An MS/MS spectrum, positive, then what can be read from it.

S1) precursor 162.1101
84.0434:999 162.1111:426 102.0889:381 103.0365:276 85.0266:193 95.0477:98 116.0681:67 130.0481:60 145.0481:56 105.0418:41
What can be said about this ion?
The ion is C7H16NO3+. Retention 16 s.
Peak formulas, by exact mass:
- 84.0434 C4H6NO+
- 85.0266 C4H5O2+
- 95.0477 C6H7O+
- 102.0889 C5H12NO+
- 103.0365 C4H7O3+
- 116.0681 C5H10NO2+
- 162.1111 C7H16NO3+ (precursor)

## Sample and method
Organism: Mus musculus
Mass spectrometer: impact
Method: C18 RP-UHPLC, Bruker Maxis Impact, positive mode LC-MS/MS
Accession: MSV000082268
